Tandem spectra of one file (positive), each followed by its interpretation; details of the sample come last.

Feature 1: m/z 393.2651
99.082,"51" C6H11O+
121.103,"51" C9H13+
159.117,"52" C12H15+
179.144,"37" C12H19O+
245.140,"76" C12H21O5+ loss of C11H16
246.150,"36"
277.220,"100" C18H29O2+ loss of C5H8O3
295.227,"73" C18H31O3+ loss of C5H6O2
339.234,"40" C23H31O2+ loss of 3 H2O
355.259,"51"
357.189,"43"
357.245,"90" C23H33O3+ loss of 2 H2O
373.275,"61"
375.259,"42" C23H35O4+ loss of H2O
Result: Composition C23H37O5+; not identified further. Eluted at 4.1 min.
Candidates for C23H36O5 [M+H]+, with the chance of each: 20,22-dihydrodigoxigenin, CC12CCC(O)CC1CCC1C2CC(O)C2(C)C(C3COC(=O)C3)CCC12O: 0.07; CC(CCC(=O)O)C1CCC2C3CCC4CC(O)CCC4(C)C3C(=O)C(O)C12: 0.03; other: 0.90

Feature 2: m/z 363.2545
133.103,"13" C10H13+
159.118,"20" C12H15+
161.133,"11" C12H17+
173.134,"15" C13H17+ loss of C9H18O4
185.135,"11" C14H17+ loss of C8H18O4
253.197,"33" C19H25+ loss of C3H10O4
271.206,"15" C19H27O+ loss of C3H8O3
281.228,"17"
299.240,"22" C21H31O+ loss of CH2O2 + H2O
327.235,"100" C22H31O2+ loss of 2 H2O
328.238,"29"
345.245,"79" C22H33O3+ loss of H2O
346.251,"15"
363.254,"25" precursor
Result: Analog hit: a known compound | CC(CCCC(C)C1CCC2C3C(O)CC4CC(O)C(O)CC4(C)C3CC(O)C12C)C(=O)O | [M+H-2H2O]+ | delta -68.0626 | -C5H8. (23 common, 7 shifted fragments) Ion formula C22H35O4+. The link is tentative. Eluted at 4.4 min.

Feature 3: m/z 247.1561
81.070,"6" C6H9+ loss of C6H14O5
95.051,"6" C6H7O+ loss of C6H16O4
107.088,"4" C8H11+ loss of C4H12O5
119.086,"8" C9H11+ loss of C3H12O5
147.116,"16"
148.125,"4"
165.127,"9" C11H17O+ loss of CH6O4
175.116,"12"
194.126,"7"
211.138,"17"
216.072,"4"
229.146,"100" C12H21O4+ loss of H2O
230.150,"16"
247.159,"7"
Result: Likely formula C12H22O5 ([M+H]+, ion C12H23O5+). Eluted at 3.4 min.
Candidates for C12H22O5 [M+H]+, with the chance of each: 3-hydroxydodecanedioic acid, O=C(O)CCCCCCCCC(O)CC(=O)O: 0.30; 6-hydroxydodecanedioic acid, O=C(O)CCCCCC(O)CCCCC(=O)O: 0.05; 5-hydroxydodecanedioic acid, O=C(O)CCCCCCC(O)CCCC(=O)O: 0.05; 4-hydroxydodecanedioic acid, O=C(O)CCCCCCCC(O)CCC(=O)O (in silico): 0.05; other: 0.55

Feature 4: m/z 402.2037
86.096,"15" C5H12N+
112.076,"21" C6H10NO+
116.071,"31" C5H10NO2+
120.081,"8" C8H10N+
140.072,"100" C7H10NO2+
141.078,"10"
229.156,"7" C11H21N2O3+ loss of C10H7NO2
259.148,"26"
260.145,"6" C19H18N+ loss of C2H10N2O5
285.182,"8"
287.141,"73" C16H19N2O3+ loss of C5H9NO2
288.142,"11"
400.204,"7"
402.209,"15" precursor
Result: Likely formula C21H27N3O5 ([M+H]+, ion C21H28N3O5+). Class: Polypeptides. Eluted at 3.4 min.
Candidates for C21H27N3O5 [M+H]+, with the chance of each: CC(=O)N1CCCC1C(=O)NC(Cc1ccccc1)C(=O)N1CCCC1C(=O)O (in silico): 0.23; other: 0.77

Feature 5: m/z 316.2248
84.081,"14" C5H10N+
86.096,"100" C5H12N+
120.082,"9" C8H10N+ loss of C7H20N2O4
132.103,"23" C6H14NO2+ loss of C9H16N2O2
136.076,"16" C8H10NO+ loss of C7H20N2O3
146.064,"9"
157.135,"62" C8H17N2O+ loss of C7H13NO3
158.138,"9"
185.131,"83" C9H17N2O2+ loss of C6H13NO2
186.136,"15"
188.074,"26"
203.141,"9" C9H19N2O3+ loss of C6H11NO
205.100,"14"
316.225,"33" precursor
Result: Likely formula C15H29N3O4 ([M+H]+, ion C15H30N3O4+). Eluted at 2.6 min.

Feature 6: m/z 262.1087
156.080,"3"
172.074,"4"
173.084,"4"
181.127,"3"
191.109,"2"
209.118,"3"
216.104,"100" C13H14NO2+ loss of CH2O2
217.107,"14"
227.129,"16"
Result: Likely formula C14H15NO4 ([M+H]+, ion C14H16NO4+). Eluted at 3.6 min.

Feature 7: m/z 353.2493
145.103,"16" C11H13+
157.102,"9" C12H13+ loss of C12H20O2
169.104,"9" C13H13+ loss of C11H20O2
183.120,"12" C14H15+ loss of C10H18O2
199.151,"9" C15H19+ loss of C9H14O2
227.147,"9" C16H19O+ loss of C8H14O
235.152,"14" C18H19+ loss of C6H14O2
245.157,"32" C16H21O2+ loss of C8H12
253.162,"14" C18H21O+ loss of C6H12O
271.174,"14"
297.187,"12" C20H25O2+ loss of C4H8
317.228,"12" C24H29+ loss of 2 H2O
335.240,"22" C24H31O+ loss of H2O
353.250,"100" precursor
Result: Composition C24H33O2+; not identified further. Class: Steroids and steroid derivatives. Eluted at 5.2 min.

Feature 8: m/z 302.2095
84.080,"14" C5H10N+
86.096,"93" C5H12N+
129.103,"16" C6H13N2O+ loss of C8H15NO3
132.104,"23" C6H14NO2+ loss of C8H14N2O2
143.120,"93" C7H15N2O+ loss of C7H13NO3
144.081,"12" C10H10N+ loss of C4H18N2O4
171.115,"100" C8H15N2O2+ loss of C6H13NO2
172.084,"11"
172.117,"13"
173.130,"47" C8H17N2O2+ loss of C6H11NO2
199.185,"16"
201.127,"22"
213.105,"12"
284.194,"14"
Result: Likely formula C14H27N3O4 ([M+H]+, ion C14H28N3O4+). Eluted at 2.8 min.

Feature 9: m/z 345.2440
145.102,"9" C11H13+
147.116,"11"
159.118,"20" C12H15+ loss of C10H18O3
161.135,"10" C12H17+ loss of C10H16O3
171.121,"8"
173.138,"8"
253.196,"29" C19H25+ loss of C3H8O3
271.214,"8"
298.242,"8"
299.237,"13" C21H31O+ loss of CH2O2
309.219,"14"
327.234,"100" C22H31O2+ loss of H2O
343.231,"8"
345.243,"50" precursor
Result: Composition C22H33O3+; not identified further. Eluted at 4.4 min.

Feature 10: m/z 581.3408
86.096,"7" C5H12N+
110.072,"11" C5H8N3+
178.136,"10" C10H16N3+
223.158,"19"
242.151,"6" C11H20N3O3+
251.153,"21"
361.201,"14"
379.207,"8"
492.298,"4" C23H38N7O5+ loss of C3H7NO2
578.251,"4"
578.292,"4"
579.268,"10"
579.823,"20"
581.341,"100" precursor
Result: Likely formula C26H44N8O7 ([M+H]+, ion C26H45N8O7+). Eluted at 2.4 min.

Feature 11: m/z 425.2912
157.103,"8" C12H13+
159.119,"12" C12H15+
335.236,"8" C24H31O+ loss of H10O5
353.249,"61" C24H33O2+ loss of H8O4
354.252,"14"
369.247,"14"
371.258,"100" C24H35O3+ loss of 3 H2O
372.262,"21"
387.255,"17"
389.271,"54" C24H37O4+ loss of 2 H2O
390.275,"14"
405.264,"10"
407.280,"13" C24H39O5+ loss of H2O
425.285,"8"
Result: Composition C24H41O6+; not identified further. Class: Steroids and steroid derivatives. Eluted at 4.6 min.

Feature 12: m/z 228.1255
126.060,"2"
140.073,"2"
164.110,"2"
182.119,"100" C10H16NO2+ loss of CH2O2
183.122,"12"
228.127,"17" precursor
Result: Likely formula C11H17NO4 ([M+H]+, ion C11H18NO4+). Class: Carboxylic acids and derivatives. Eluted at 3.3 min.
Candidates for C11H17NO4 [M+H]+, with the chance of each: 2-(2,6-dioxopiperidin-1-yl)-4-methylpentanoic acid, CC(C)CC(C(=O)O)N1C(=O)CCCC1=O: 0.14; 2-(2,6-dioxopiperidin-1-yl)-3-methylpentanoic acid, CCC(C)C(C(=O)O)N1C(=O)CCCC1=O: 0.14; 2-(2,6-dioxopiperidin-1-yl)hexanoic acid, CCCCC(C(=O)O)N1C(=O)CCCC1=O: 0.08; other: 0.64

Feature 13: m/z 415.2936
86.096,"64" C5H12N+
116.071,"11" C5H10NO2+
120.081,"18" C8H10N+
143.119,"14" C7H15N2O+
157.135,"75" C8H17N2O+
185.131,"82" C9H17N2O2+
185.166,"17" C10H21N2O+
199.183,"11" C11H23N2O+
213.163,"17" C11H21N2O2+
231.173,"100" C11H23N2O3+ loss of C9H16N2O2
239.179,"10"
284.198,"72" C14H26N3O3+ loss of C6H13NO2
285.206,"17" C16H29O4+ loss of C4H10N4O
415.296,"58" precursor
Result: Likely formula C20H38N4O5 ([M+H]+, ion C20H39N4O5+). Class: Polypeptides. Eluted at 3.2 min.

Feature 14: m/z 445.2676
86.096,"46" C5H12N+
197.131,"10" C10H17N2O2+
203.142,"78" C9H19N2O3+
204.143,"7"
215.141,"55" C10H19N2O3+
216.145,"6"
225.126,"5" C11H17N2O3+
229.158,"8"
243.136,"88" C11H19N2O4+
244.140,"9"
356.221,"36" C17H30N3O5+ loss of C3H7NO2
357.224,"6"
443.261,"5"
445.267,"100"
Result: Likely formula C20H36N4O7 ([M+H]+, ion C20H37N4O7+). Eluted at 2.6 min.

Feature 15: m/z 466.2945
135.117,"21" C10H15+
184.077,"80"
205.159,"19" C14H21O+
339.275,"20"
351.270,"21" C18H40O4P+ loss of C4H5NO3
411.281,"15"
413.306,"16"
428.316,"29"
429.304,"20"
446.329,"25"
463.265,"31"
464.247,"16"
464.328,"19"
466.290,"100"
Result: Level 3: LPC 14:1 | C22H44NO7P | [M+H]+. Double-bond position and branching are not determined. Eluted at 6.2 min.

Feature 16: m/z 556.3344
86.095,"24" C5H12N+
120.081,"8" C8H10N+
136.077,"12" C8H10NO+
185.094,"9" C8H13N2O3+
187.147,"16" C9H19N2O2+
199.180,"12"
213.090,"14"
215.141,"100" C10H19N2O3+
216.143,"12"
330.168,"36" C14H24N3O6+
331.174,"8"
554.308,"23"
554.803,"13"
556.334,"86" precursor
Result: Likely formula C26H45N5O8 ([M+H]+, ion C26H46N5O8+). Class: Polypeptides. Eluted at 2.8 min.
Candidates for C26H45N5O8 [M+H]+, with the chance of each: CCC(C)C(N)C(=O)NC(C(=O)NC(CC(=O)O)C(=O)N1CCCC1C(=O)NC(C(=O)O)C(C)C)C(C)CC (in silico): 0.07; CCC(C)C(NC(=O)C(N)CC(C)C)C(=O)NC(CC(=O)O)C(=O)N1CCCC1C(=O)NC(C(=O)O)C(C)C (in silico): 0.04; CC(C)CC(N)C(=O)NC(CC(C)C)C(=O)NC(CC(=O)O)C(=O)N1CCCC1C(=O)NC(C(=O)O)C(C)C (in silico): 0.03; other: 0.86

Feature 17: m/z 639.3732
169.100,"10" C8H13N2O2+
199.184,"10"
227.180,"11" C17H23+
245.116,"53"
246.118,"6"
298.217,"5"
342.169,"100"
343.172,"19"
413.207,"11" C18H29N4O7+
636.265,"5"
636.309,"6"
637.282,"5"
637.323,"5"
639.374,"90" precursor
Result: Likely formula C30H50N6O9 ([M+H]+, ion C30H51N6O9+). Class: Polypeptides. Eluted at 2.5 min.

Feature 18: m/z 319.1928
81.069,"37" C6H9+
121.104,"18" C9H13+ loss of C10H14O4
135.120,"16"
165.093,"58" C10H13O2+ loss of C9H14O2
168.084,"14"
203.108,"84" C13H15O2+ loss of C6H12O2
205.125,"31" C13H17O2+ loss of C6H10O2
217.125,"30" C14H17O2+ loss of C5H10O2
273.190,"15" C18H25O2+ loss of CH2O2
282.279,"22"
283.167,"41"
301.184,"100" C19H25O3+ loss of H2O
317.211,"31"
319.193,"87" precursor
Result: Best ion formula, uncertain: C19H27O4+. Eluted at 5.6 min.

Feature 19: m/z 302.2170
81.069,"36" C6H9+
95.086,"21" C7H11+
109.101,"15" C8H13+ loss of C8H19NO2S
123.121,"31"
133.104,"16" C7H17S+ loss of C9H15NO2
147.116,"18" C11H15+ loss of C5H17NO2S
165.165,"100" C12H21+ loss of C4H11NO2S
166.169,"23"
189.165,"66" C14H21+ loss of C2H11NO2S
207.178,"38" C14H23O+ loss of C2H9NOS
225.193,"21"
285.191,"86" C16H29O2S+ loss of NH3
286.193,"17"
302.220,"70" precursor
Result: Composition C16H32NO2S+; not identified further. Eluted at 6.0 min.

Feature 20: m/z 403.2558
86.096,"100" C5H12N+
143.119,"50" C7H15N2O+
157.134,"17" C8H17N2O+
171.114,"41" C8H15N2O2+
185.132,"16" C14H17+
201.124,"15" C9H17N2O3+
215.141,"20" C10H19N2O3+ loss of C8H16N2O3
219.138,"51"
233.151,"59" C10H21N2O4+ loss of C8H14N2O2
284.200,"52" C14H26N3O3+ loss of C4H9NO3
359.250,"20"
385.246,"45" C18H33N4O5+ loss of H2O
401.283,"15"
403.255,"64" precursor
Result: Likely formula C18H34N4O6 ([M+H]+, ion C18H35N4O6+). Eluted at 2.4 min.

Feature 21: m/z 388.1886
86.096,"21" C5H12N+
98.061,"19" C5H8NO+
116.071,"100" C5H10NO2+
120.081,"25" C8H10N+
126.056,"52" C6H8NO2+
159.091,"22" C10H11N2+
245.131,"58" C14H17N2O2+ loss of C6H9NO3
258.126,"17" C14H16N3O2+ loss of C6H10O3
273.125,"53" C15H17N2O3+ loss of C5H9NO2
304.176,"32"
337.865,"12"
370.180,"18" C20H24N3O4+ loss of H2O
371.262,"14"
388.185,"41" precursor
Result: Likely formula C20H25N3O5 ([M+H]+, ion C20H26N3O5+). Class: Carboxylic acids and derivatives. Eluted at 3.2 min.
Candidates for C20H25N3O5 [M+H]+, with the chance of each: O=CN1CCCC1C(=O)NC(Cc1ccccc1)C(=O)N1CCCC1C(=O)O (in silico): 0.20; other: 0.80

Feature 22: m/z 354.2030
86.096,"75" C5H12N+
98.060,"38" C5H8NO+
110.074,"20"
116.071,"100" C5H10NO2+
117.074,"14"
120.081,"35" C8H10N+
126.055,"67" C6H8NO2+
129.106,"24"
139.050,"9" C6H7N2O2+
211.146,"75" C11H19N2O2+ loss of C6H9NO3
213.125,"19" C10H17N2O3+ loss of C7H11NO2
239.143,"54" C12H19N2O3+ loss of C5H9NO2
352.218,"14"
354.204,"26" precursor
Result: Likely formula C17H27N3O5 ([M+H]+, ion C17H28N3O5+). Class: Carboxylic acids and derivatives. Eluted at 2.9 min.
Candidates for C17H27N3O5 [M+H]+, with the chance of each: CCC(C)C(NC(=O)C1CCCN1C=O)C(=O)N1CCCC1C(=O)O (in silico): 0.12; CC(C)CC(NC(=O)C1CCCN1C=O)C(=O)N1CCCC1C(=O)O (in silico): 0.06; other: 0.82

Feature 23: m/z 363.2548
159.118,"10" C12H15+
171.118,"15" C13H15+ loss of C9H20O4
173.133,"6" C13H17+ loss of C9H18O4
185.134,"6" C14H17+ loss of C8H18O4
219.140,"9" C14H19O2+ loss of C8H16O2
239.181,"8"
253.197,"44" C19H25+ loss of C3H10O4
254.205,"10"
271.207,"7" C19H27O+ loss of C3H8O3
327.233,"100" C22H31O2+ loss of 2 H2O
328.239,"23"
345.242,"33" C22H33O3+ loss of H2O
346.246,"7"
363.253,"7" precursor
Result: Composition C22H35O4+; not identified further. Class: Steroids and steroid derivatives. Eluted at 5.0 min.

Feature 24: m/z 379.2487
99.081,"26" C6H11O+
151.113,"22" C10H15O+
163.113,"19" C11H15O+
179.146,"40" C12H19O+
277.217,"73" C18H29O2+ loss of C4H6O3
295.228,"63" C18H31O3+ loss of C4H4O2
297.225,"71" C21H29O+ loss of CH6O4
325.220,"36" C22H29O2+ loss of 3 H2O
327.232,"56"
343.229,"90" C22H31O3+ loss of 2 H2O
344.231,"23"
345.248,"24"
361.239,"100" C22H33O4+ loss of H2O
379.251,"50" precursor
Result: Best ion formula, uncertain: C22H35O5+. Eluted at 4.1 min.

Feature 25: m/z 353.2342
99.080,"7" C6H11O+
101.060,"19" C5H9O2+
111.044,"15" C6H7O2+
119.087,"9" C9H11+
129.056,"13" C6H9O3+
173.133,"6" C13H17+ loss of C7H16O5
181.087,"16" C10H13O3+ loss of C10H20O2
189.167,"13"
299.201,"9" C20H27O2+ loss of 3 H2O
317.213,"30" C20H29O3+ loss of 2 H2O
318.213,"7"
335.223,"28" C20H31O4+ loss of H2O
336.225,"7"
353.234,"100" precursor
Result: Composition C20H33O5+; not identified further. Eluted at 4.2 min.

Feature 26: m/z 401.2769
86.096,"100" C5H12N+
110.071,"17" C5H8N3+
120.084,"17"
129.103,"28" C6H13N2O+
143.119,"51" C7H15N2O+
146.030,"16"
157.099,"20" C7H13N2O2+
171.115,"19" C8H15N2O2+
229.158,"49"
230.160,"15"
231.173,"23" C11H23N2O3+ loss of C8H14N2O2
270.186,"26" C18H24NO+ loss of CH13N3O4
284.200,"28" C14H26N3O3+ loss of C5H11NO2
401.275,"63" precursor
Result: Likely formula C19H36N4O5 ([M+H]+, ion C19H37N4O5+). Eluted at 3.0 min.

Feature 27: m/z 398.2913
145.103,"7" C11H13+
159.118,"11" C12H15+
217.119,"8"
239.177,"6"
253.199,"28" C19H25+ loss of C3H15NO5
254.203,"15"
281.228,"7" C21H29+ loss of CH11NO5
309.226,"7" C22H29O+ loss of H11NO4
327.234,"100" C22H31O2+ loss of H9NO3
328.235,"26"
345.244,"46" C22H33O3+ loss of 2 H2O + NH3
346.248,"16"
363.253,"23" C22H35O4+ loss of H2O + NH3
398.294,"29" precursor
Result: Likely formula C22H36O5 ([M+NH4]+, ion C22H40NO5+). Class: Steroids and steroid derivatives. Eluted at 5.0 min.
Candidates for C22H36O5 [M+NH4]+, with the chance of each: Bisnorcholic acid, CC(C(=O)O)C1CCC2C3C(O)CC4CC(O)CCC4(C)C3CC(O)C12C: 0.18; Dinoravicholic acid, CC(C(=O)O)C1C(O)CC2C3C(O)CC4CC(O)CCC4(C)C3CCC21C: 0.05; CC12CCC(O)CC1CC(O)C1C3CCC(CCCC(=O)O)C3C(O)CC12: 0.05; Dinorhyocholic acid, CC(C(=O)O)C1CCC2C3C(O)C(O)C4CC(O)CCC4(C)C3CCC12C: 0.03; CC(C(=O)O)C1CCC2C3CCC4CC(O)(O)CCC4(C)C3CC(O)C12C: 0.03; other: 0.66

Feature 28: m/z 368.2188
86.096,"59" C5H12N+
116.072,"34" C5H10NO2+
120.081,"35" C8H10N+
140.072,"91" C7H10NO2+
173.131,"83" C8H17N2O2+ loss of C10H13NO3
185.169,"33"
198.121,"20"
201.124,"42" C9H17N2O3+ loss of C9H13NO2
215.143,"45"
225.164,"36" C17H21+ loss of CH9N3O5
253.159,"100"
254.161,"26"
366.198,"28"
366.230,"30"
Result: Likely formula C18H29N3O5 ([M+H]+, ion C18H30N3O5+). Class: Polypeptides. Eluted at 3.0 min.
Candidates for C18H29N3O5 [M+H]+, with the chance of each: CCC(C)C(NC(=O)C1CCCN1C(C)=O)C(=O)N1CCCC1C(=O)O (in silico): 0.09; CC(=O)N1CCCC1C(=O)NC(CC(C)C)C(=O)N1CCCC1C(=O)O (in silico): 0.08; other: 0.83

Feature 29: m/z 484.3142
86.097,"13" C5H12N+
120.081,"6" C8H10N+
141.104,"12" C7H13N2O+
157.135,"6" C8H17N2O+
169.099,"22" C8H13N2O2+
183.153,"6"
203.143,"6"
211.146,"15" C11H19N2O2+
282.184,"20" C14H24N3O3+
283.187,"6"
371.231,"10" C17H31N4O5+ loss of C6H11NO
395.265,"9" C20H35N4O4+ loss of C3H7NO2
482.297,"7"
484.313,"100" precursor
Result: Likely formula C23H41N5O6 ([M+H]+, ion C23H42N5O6+). Class: Polypeptides. Eluted at 2.8 min.

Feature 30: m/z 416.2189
86.097,"15" C5H12N+
116.071,"17" C5H10NO2+
120.080,"6" C8H10N+
126.093,"56" C7H12NO+
154.087,"100" C8H12NO2+
155.090,"7"
159.118,"5" C12H15+
273.162,"10" C16H21N2O2+ loss of C6H9NO3
301.157,"65" C17H21N2O3+ loss of C5H9NO2
302.158,"11"
414.214,"6"
414.259,"6"
414.286,"7"
416.218,"25" precursor
Result: Likely formula C22H29N3O5 ([M+H]+, ion C22H30N3O5+). Eluted at 3.7 min.
Candidates for C22H29N3O5 [M+H]+, with the chance of each: CCC(=O)N1CCCC1C(=O)NC(Cc1ccccc1)C(=O)N1CCCC1C(=O)O (in silico): 0.12; other: 0.88

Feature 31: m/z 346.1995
86.097,"77" C5H12N+
120.081,"27" C8H10N+
132.104,"39" C6H14NO2+
187.110,"63" C8H15N2O3+ loss of C7H13NO3
200.142,"22"
201.126,"74" C9H17N2O3+ loss of C6H11NO3
203.122,"52"
214.121,"24"
215.105,"74" C9H15N2O4+ loss of C6H13NO2
229.121,"100" C10H17N2O4+ loss of C5H11NO2
231.118,"47"
247.131,"32" C10H19N2O5+ loss of C5H9NO
267.208,"24"
346.196,"80" precursor
Result: Likely formula C15H27N3O6 ([M+H]+, ion C15H28N3O6+). Eluted at 2.3 min.

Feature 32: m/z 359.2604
171.121,"9"
185.135,"8" C14H17+ loss of C9H18O3
213.165,"9" C16H21+ loss of C7H14O3
231.143,"6"
239.182,"8" C18H23+ loss of C5H12O3
254.208,"10"
279.213,"5" C21H27+ loss of C2H8O3
281.229,"12" C21H29+ loss of C2H6O3
323.239,"17" C23H31O+ loss of 2 H2O
341.206,"6"
341.250,"100" C23H33O2+ loss of H2O
342.254,"20"
343.250,"5"
359.260,"30" precursor
Result: Composition C23H35O3+; not identified further. Class: Steroids and steroid derivatives. Possibly formed in the source. Eluted at 5.2 min.

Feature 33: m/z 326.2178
81.069,"100" C6H9+
85.029,"23" C4H5O2+
93.073,"15"
95.086,"46" C7H11+
102.091,"14" C5H12NO+
109.102,"41" C8H13+
121.102,"48" C9H13+
122.029,"62" C3H8NO2S+
149.131,"35"
193.163,"16"
205.195,"71" C15H25+ loss of C3H7NO2S
206.201,"16"
302.215,"20"
326.218,"32" precursor
Result: Composition C18H32NO2S+; not identified further. Eluted at 6.1 min.
Candidates for C18H31NO2S [M+H]+, with the chance of each: CC(C)=CCCC(C)=CCCC(C)=CCNC(CS)C(=O)O: 0.38; S-farnesylcysteine, CC(C)=CCCC(C)=CCCC(C)=CCSCC(N)C(=O)O: 0.26; other: 0.36

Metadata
Source: Mus musculus
Instrument: maXis
Preparation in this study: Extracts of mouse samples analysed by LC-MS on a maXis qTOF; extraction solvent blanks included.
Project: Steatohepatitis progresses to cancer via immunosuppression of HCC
